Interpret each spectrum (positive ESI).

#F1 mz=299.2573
medium, 15–50 %: 123.117 [C9H15+] 177.007 83.086 [C6H11+] 93.070 [C7H9+] 97.101 [C7H13+] 69.070 [C5H9+] 121.101 [C9H13+] 133.086 57.070 [C4H9+] 107.086 [C8H11+] 119.086 [C9H11+] 79.054 [C6H7+] 133.101 84.960 283.174 71.086 [C5H11+] 105.070 [C8H9+] 91.054 [C7H7+] 158.085 189.085 145.101 [C11H13+] 55.055 [C4H7+] 201.164 [C15H21+ (C3H14O3 lost)] 135.117 [C10H15+] 147.117 [C11H15+] 97.065 [C6H9O+] 159.117 [C12H15+]
large, > 50 %: 95.086 [C7H11+] 81.070 [C6H9+] 276.155 116.986 98.975 134.996 109.101 [C8H13+] 89.060 67.055 [C5H7+]
Result: The ion is C18H35O3+. It comes off at 348 s.

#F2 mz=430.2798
small, ≤ 15 %: 133.065 [C9H9O+] 83.085 [C6H11+] 97.065 [C6H9O+]
medium, 15–50 %: 293.211 [C18H29O3+] 149.133 [C11H17+] 93.070 [C7H9+] 159.117 [C12H15+] 109.101 [C8H13+] 107.085 [C8H11+] 145.101 [C11H13+] 147.117 [C11H15+] 135.117 [C10H15+] 121.101 [C9H13+] 105.070 [C8H9+] 173.133 [C13H17+] 189.163 [C14H21+] 91.054 [C7H7+] 67.054 [C5H7+] 131.086 [C10H11+] 161.132 [C12H17+] 353.231 [C20H33O5+ (C2H7NO2 lost)] 79.054 [C6H7+] 123.117 [C9H15+] 426.215 121.065 [C8H9O+] 187.148 [C14H19+] 69.070 [C5H9+]
large, > 50 %: 175.148 [C13H19+] 215.179 [C16H23+] 85.028 [C4H5O2+] 95.086 [C7H11+] 119.086 [C9H11+] 133.101 233.190 [C16H25O+] 403.200 81.070 [C6H9+]
Result: Likely formula C22H36O7 ([M+NH4]+, ion C22H40NO7+). It comes off at 349 s.

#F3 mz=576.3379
small, ≤ 15 %: 439.269 129.070 [C10H9+] 175.148 [C13H19+] 89.060
medium, 15–50 %: 185.132 [C14H17+] 159.117 [C12H15+] 133.101 319.226 119.085 [C9H11+] 95.085 [C7H11+] 131.085 [C10H11+] 147.117 [C11H15+] 171.117 [C13H15+] 81.070 [C6H9+] 199.148 [C15H19+] 105.070 [C8H9+] 379.248 93.070 [C7H9+] 85.065 121.101 [C9H13+] 173.132 [C13H17+] 107.085 [C8H11+] 157.101 [C12H13+] 161.132 [C12H17+] 91.054 [C7H7+] 109.101 [C8H13+] 79.054 [C6H7+] 143.085 [C11H11+] 135.117 [C10H15+] 67.055 [C5H7+] 117.070 [C9H9+] 99.080
large, > 50 %: 201.164 [C15H21+] 259.205 241.195 [C18H25+] 145.101 [C11H13+]
Result: Level 3: related to the [M+NH4]+ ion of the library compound, C=C1C(OC2OC(CO)C(O)C(O)C2O)CC2C(C)(C)C(O)CCC2(C)C1CCC(C)=CCOC(=O)CC(=O)O, with -C (-12.0000 Da). So [M+NH4]+ of C28H46O11. The link is tentative. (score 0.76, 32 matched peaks). It comes off at 350 s.

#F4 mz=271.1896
small, ≤ 15 %: 69.070 [C5H9+] 96.089
medium, 15–50 %: 81.070 [C6H9+] 109.101 [C8H13+] 151.148 [C11H19+] 67.054 [C5H7+]
large, > 50 %: 95.085 [C7H11+]
Result: Likely formula C15H26O4 ([M+H]+, ion C15H27O4+). It comes off at 351 s.

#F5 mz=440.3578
small, ≤ 15 %: 115.112 [C7H15O+] 57.070 [C4H9+] 117.091 [C6H13O2+] 62.060 85.028
medium, 15–50 %: 173.154 [C10H21O2+] 299.257
large, > 50 %: 59.050 [C3H7O+]
Result: Likely formula C22H46O7 ([M+NH4]+, ion C22H50NO7+). Likely class: Organooxygen compounds. It comes off at 351 s.
Possible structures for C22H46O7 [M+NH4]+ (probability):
  CCCCOCC(C)OCC(C)OCC(C)OCC(C)OCC(C)OCC(C)O: 0.09
  CCCCOC(C)COC(C)COC(C)COC(C)COC(C)COC(C)CO: 0.07
  something else: 0.84

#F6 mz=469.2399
small, ≤ 15 %: 81.070 [C6H9+] 91.054 [C7H7+] 349.199 [C18H30NaO5+] 89.060 [C4H9O2+] 211.133 [C12H19O3+] 293.135 [C14H22NaO5+] 67.055 [C5H7+] 93.070 [C7H9+] 57.070 [C4H9+] 271.153 [C14H23O5+] 79.054 [C6H7+] 109.101 [C8H13+] 289.177 [C16H26NaO3+] 95.085 [C7H11+] 410.223 129.055 [C6H9O3+] 123.117 [C9H15+] 85.028 [C4H5O2+] 233.115 [C12H18NaO3+] 111.080 [C7H11O+] 83.086 [C6H11+] 55.055 [C4H7+] 95.049 [C6H7O+] 121.101 [C9H13+] 447.346 353.156 [C16H26NaO7+] 81.033 229.157 134.104
medium, 15–50 %: 107.085 [C8H11+] 151.112 [C10H15O+] 105.070 [C8H9+]
large, > 50 %: 469.240 [C22H38NaO9+ (precursor)] 69.034 [C4H5O+] 409.219 [C20H34NaO7+ (C2H4O2 lost)] 133.101
Result: Likely formula C22H38O9 ([M+Na]+, ion C22H38NaO9+). It comes off at 352 s.

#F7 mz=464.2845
small, ≤ 15 %: 129.055 [C6H9O3+] 105.070 [C8H9+] 91.054 [C7H7+] 81.070 [C6H9+] 401.167 67.055 [C5H7+] 111.080 [C7H11O+] 93.070 [C7H9+] 123.117 [C9H15+] 109.101 79.054 272.157 81.034
medium, 15–50 %: 151.112 [C10H15O+] 133.101 107.085 [C8H11+] 211.133 [C12H19O3+]
large, > 50 %: 69.034 [C4H5O+] 271.154 [C14H23O5+]
Result: Likely formula C22H38O9 ([M+NH4]+, ion C22H42NO9+). It comes off at 352 s.

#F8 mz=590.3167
small, ≤ 15 %: 121.101 [C9H13+] 157.101 [C12H13+] 79.054 [C6H7+] 133.086 91.054 [C7H7+] 85.028 [C4H5O2+] 143.086 [C11H11+] 185.132 [C14H17+] 129.070 [C10H9+] 211.148 [C16H19+] 67.055 [C5H7+] 227.179 [C17H23+] 135.117 [C10H15+] 109.101 [C8H13+]
medium, 15–50 %: 227.200 [C14H27O2+] 173.132 [C13H17+] 159.117 [C12H15+] 89.060 [C4H9O2+] 145.101 [C11H13+] 147.117 [C11H15+] 131.085 [C10H11+] 213.164 [C16H21+] 133.101 119.085 [C9H11+] 105.070 [C8H9+] 255.174 [C18H23O+] 95.085 [C7H11+] 93.070 [C7H9+] 87.044 [C4H7O2+] 237.164 [C18H21+] 333.206 [C20H29O4+] 81.070 [C6H9+] 171.117 [C13H15+] 107.086 [C8H11+] 117.070 [C9H9+]
large, > 50 %: 273.184 [C18H25O2+]
Result: Likely formula C28H44O12 ([M+NH4]+, ion C28H48NO12+). It comes off at 353 s.

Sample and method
Source: Homo sapiens
Mass spectrometer: Q Exactive
Study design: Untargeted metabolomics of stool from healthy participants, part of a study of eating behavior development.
Run details: clinical group: healthy; material: stool; method: C18 RP-UHPLC, Q Exactive, positive mode; extract: ethanol-water (9:1)
Dataset: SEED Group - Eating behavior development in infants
Keywords: Metabolomics
